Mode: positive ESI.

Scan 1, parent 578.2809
116.071 6 C5H10NO2+
129.104 4 C6H13N2O+
173.093 6 C7H13N2O3+
226.118 4
230.115 4 C9H16N3O4+
235.107 4 C10H16N2NaO3+
294.145 4
334.175 4
338.169 7
437.206 4
481.230 14
534.253 12 C23H37N5NaO8+ (C2H4O lost)
535.259 4
578.280 100 precursor
Result: Ion C25H41N5NaO9+, likely [M+Na]+ of C25H41N5O9; structure open. This ion alone may not settle the call. Eluted at 3.0 min.

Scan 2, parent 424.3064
119.087 19 C9H11+
133.102 17 C10H13+
157.100 23
159.118 19 C12H15+
185.133 17 C14H17+
199.147 16
245.153 18
335.239 19 C24H31O+ (H11NO4 lost)
353.249 100 C24H33O2+ (H9NO3 lost)
354.251 21
370.273 28 C24H36NO2+ (3 H2O lost)
371.275 21
388.284 22 C24H38NO3+ (2 H2O lost)
424.306 37 precursor
Result: Composition C24H42NO5+; not identified further. Class: Steroids and steroid derivatives. Eluted at 4.1 min.
Chance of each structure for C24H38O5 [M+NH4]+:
- 3-alpha-7-beta-12-keto, CC(CCC(=O)O)C1CCC2C3C(O)CC4CC(O)CCC4(C)C3CC(=O)C12C, p=0.11
- 7-Ketodeoxycholic acid, CC(CCC(=O)O)C1CCC2C3C(=O)CC4CC(O)CCC4(C)C3CC(O)C12C, p=0.07
- CC(CCC(=O)O)C1CCC2C3C(O)C=C4CC(O)CCC4(C)C3C(O)CC12C, p=0.06
- not listed, p=0.76

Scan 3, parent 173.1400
72.046 6
72.082 41 C4H10N+ (C3H7N3O lost)
72.939 4
84.082 10 C5H10N+ (C2H7N3O lost)
97.076 10 C5H9N2+ (C2H8N2O lost)
110.976 35
113.107 20 C6H13N2+ (CH4N2O lost)
114.092 100 C6H12NO+ (CH5N3 lost)
121.010 4
128.985 8
138.970 7
147.000 7
156.116 12
173.139 10 precursor
Result: Ion C7H17N4O+, likely [M+H]+ of C7H16N4O; structure open. Eluted at 0.4 min.
Chance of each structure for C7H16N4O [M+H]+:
- Acetylagmatine, CC(=O)NCCCCNC(=N)N, p=0.28
- not listed, p=0.72

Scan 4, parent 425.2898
119.086 23 C9H11+
145.101 26 C11H13+
147.117 22 C11H15+
159.117 27 C12H15+
173.133 23 C13H17+
199.149 21 C15H19+
227.180 29 C17H23+ (C7H18O6 lost)
253.196 53
255.212 71
283.244 22
353.249 100 C24H33O2+ (H8O4 lost)
354.254 20
371.258 96 C24H35O3+ (3 H2O lost)
372.263 27
Result: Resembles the [M+H]+ spectrum of Varanic acid (CC(CCC(O)C(C)C(=O)O)C1CCC2C3C(O)CC4CC(O)CCC4(C)C3CC(O)C12C, m/z 467.3367); the precursor differs by -C3H6. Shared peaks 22, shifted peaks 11. Ion C24H41O6+, neutral C24H40O6. The formula is firmer than the structure. Eluted at 4.7 min.

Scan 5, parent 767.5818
135.117 7 C10H15+
215.177 3
261.184 4
309.262 3
321.255 3
339.269 14 C24H35O+
340.268 3
343.265 12 C23H35O2+
355.268 5
357.279 100 C24H37O2+
358.283 30
359.285 4
375.290 4
391.288 3
Result: Composition C48H79O7+; not identified further. This ion alone may not settle the call. Eluted at 5.8 min.

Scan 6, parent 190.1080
72.081 10 C4H10N+ (C4H6O4 lost)
82.065 7 C5H8N+ (C3H8O4 lost)
83.052 21
84.045 32 C4H6NO+ (C4H10O3 lost)
84.082 34 C5H10N+ (C3H6O4 lost)
98.097 100 C6H12N+ (C2H4O4 lost)
99.102 6
100.076 10 C5H10NO+ (C3H6O3 lost)
101.061 14 C5H9O2+ (C3H7NO2 lost)
126.092 68 C7H12NO+ (CH2O2 + H2O lost)
128.070 7 C6H10NO2+ (C2H6O2 lost)
130.049 24
144.102 22 C7H14NO2+ (CH2O2 lost)
163.086 15
Result: Composition C8H16NO4+; not identified further. Class: Carboxylic acids and derivatives. Eluted at 0.4 min.

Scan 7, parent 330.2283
67.055 7 C5H7+
95.087 3
109.101 100 C8H13+
110.104 9
120.080 9 C8H10N+
127.112 25 C8H15O+
128.114 4
131.048 3
144.101 6
149.099 3
184.044 4
238.037 3
271.158 6
330.225 25 precursor
Result: Composition C17H32NO5+; not identified further. Eluted at 4.0 min.

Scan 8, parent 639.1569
119.050 5 C8H7O+
129.102 3
136.076 2
147.045 11 C9H7O2+
173.093 2
175.039 51 C10H7O3+
176.045 6
177.052 2
181.049 18 C9H9O4+
182.053 2
183.149 2
207.066 100 C11H11O4+
208.069 9
215.140 3
Result: Composition C28H31O17+; not identified further. Class: Organooxygen compounds. Eluted at 3.7 min.

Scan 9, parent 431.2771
85.030 1 C4H5O2+
135.118 2 C10H15+
145.102 1 C11H13+
147.115 1
159.118 1 C12H15+
161.134 1
199.146 2
239.182 1
355.264 11 C24H35O2+ (H5NaO3 lost)
356.269 3
357.270 3
411.220 3
429.232 3
431.278 100 precursor
Result: Composition C24H40NaO5+; not identified further. Eluted at 5.4 min.

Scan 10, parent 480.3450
71.074 8
86.096 33 C5H12N+
104.108 49 C5H14NO+
125.000 48 C2H6O4P+
165.093 6
166.065 20
181.027 39 C5H10O5P+
184.074 100 C5H15NO4P+
185.078 10
240.101 23 C8H19NO5P+
308.294 6
480.343 82 precursor
Result: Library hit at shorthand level: LPC O-16:1 | C24H50NO6P | [M+H]+. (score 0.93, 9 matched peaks). Eluted at 6.8 min.

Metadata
Organism or sample type: Acinonyx jubatus
Mass spectrometer: maXis
Study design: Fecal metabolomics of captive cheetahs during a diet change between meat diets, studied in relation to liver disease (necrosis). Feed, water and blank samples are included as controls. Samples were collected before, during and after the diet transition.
Material: feces
Health: healthy
Treatment: original diet (Special Beef)
Method: C18 positive ESI maXis
Title: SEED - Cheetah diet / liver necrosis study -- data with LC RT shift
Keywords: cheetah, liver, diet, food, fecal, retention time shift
